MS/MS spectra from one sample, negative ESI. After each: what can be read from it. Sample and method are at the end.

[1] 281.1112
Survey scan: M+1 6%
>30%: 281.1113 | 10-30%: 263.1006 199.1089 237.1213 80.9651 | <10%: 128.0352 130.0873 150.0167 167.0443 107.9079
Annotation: Ion formula C11H18N2NaO5-; adduct and structure open. Likely class: Carboxylic acids and derivatives. This ion alone may not settle the call. RT 3.2 min. CE 30.
Peak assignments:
- 128.0352: C5H6NO3- (loss of C6H12NNaO2)
- 130.0873: C6H12NO2- (loss of C5H6NNaO3)
- 150.0167: C5H5NNaO3- (loss of C6H13NO2)
- 167.0443: C5H8N2NaO3- (loss of C6H10O2)
- 199.1089: C9H15N2O3- (loss of C2H3NaO2)
- 237.1213: C10H18N2NaO3- (loss of CO2)
- 263.1006: C11H16N2NaO4- (loss of H2O)
- 281.1113: C11H18N2NaO5- (precursor)

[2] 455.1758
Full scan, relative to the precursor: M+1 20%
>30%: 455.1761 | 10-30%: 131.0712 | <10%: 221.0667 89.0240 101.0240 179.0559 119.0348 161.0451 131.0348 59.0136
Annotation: C18H31O13-; most likely C18H32O13 as [M-H]-. No structure assigned. Likely class: Fatty Acyls. RT 3.2 min. CE 30.
Peak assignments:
- 59.0136: C2H3O2-
- 89.0240: C3H5O3-
- 101.0240: C4H5O3-
- 119.0348: C4H7O4-
- 131.0348: C5H7O4-
- 131.0712: C6H11O3-
- 161.0451: C6H9O5-
- 179.0559: C6H11O6-
- 221.0667: C8H13O7-
- 455.1761: C18H31O13- (precursor)

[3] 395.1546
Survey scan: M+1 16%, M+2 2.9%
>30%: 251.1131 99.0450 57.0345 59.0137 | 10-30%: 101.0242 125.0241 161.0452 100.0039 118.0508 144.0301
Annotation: Ion formula C16H27O11-; adduct and structure open. RT 3.2 min. CE 30.
Peak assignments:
- 57.0345: C3H5O-
- 59.0137: C2H3O2-
- 99.0450: C5H7O2-
- 101.0242: C4H5O3-
- 125.0241: C6H5O3-
- 161.0452: C6H9O5-
- 251.1131: C10H19O7- (loss of C6H8O4)

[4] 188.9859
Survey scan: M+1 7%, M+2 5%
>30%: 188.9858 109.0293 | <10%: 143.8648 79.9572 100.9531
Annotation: C6H5O5S-; most likely C6H6O5S as [M-H]-. No structure assigned. RT 3.2 min. CE 30.
Peak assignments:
- 109.0293: C6H5O2- (loss of SO3)
- 188.9858: C6H5O5S- (precursor)
Possible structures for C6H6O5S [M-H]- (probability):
- Pyrocatechol sulfate, O=S(=O)(O)Oc1ccccc1O (20%)
- Quinol sulfate, O=S(=O)(O)Oc1ccc(O)cc1 (3%)
- none of these (77%)

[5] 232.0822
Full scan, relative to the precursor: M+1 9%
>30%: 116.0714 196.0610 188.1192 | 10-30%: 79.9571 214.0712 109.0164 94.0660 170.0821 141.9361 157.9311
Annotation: Ion formula C9H14NO6-; adduct and structure open. Likely class: Carboxylic acids and derivatives. RT 3.2 min. CE 30.
Peak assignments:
- 94.0660: C6H8N- (loss of C3H6O6)
- 109.0164: C5H3NO2-•
- 116.0714: C5H10NO2- (loss of C4H4O4)
- 170.0821: C8H12NO3- (loss of CH2O3)
- 196.0610: C9H10NO4- (loss of 2 H2O)
- 214.0712: C9H12NO5- (loss of H2O)

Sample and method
Organism: Mus musculus
Acquired on: Thermo Orbitrap Exploris 120
Preparation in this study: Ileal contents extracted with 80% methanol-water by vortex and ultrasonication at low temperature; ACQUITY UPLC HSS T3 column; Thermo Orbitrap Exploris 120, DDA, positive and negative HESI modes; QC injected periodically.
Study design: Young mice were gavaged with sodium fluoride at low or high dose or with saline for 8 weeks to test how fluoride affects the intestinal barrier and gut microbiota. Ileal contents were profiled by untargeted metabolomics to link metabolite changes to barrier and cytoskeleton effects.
Run details: dose: 12 mg/kg; treatment: sodium fluoride (gavage); time: 8 weeks; strain: C57BL/6J; material: ileal contents; extract: 80% methanol-water
Data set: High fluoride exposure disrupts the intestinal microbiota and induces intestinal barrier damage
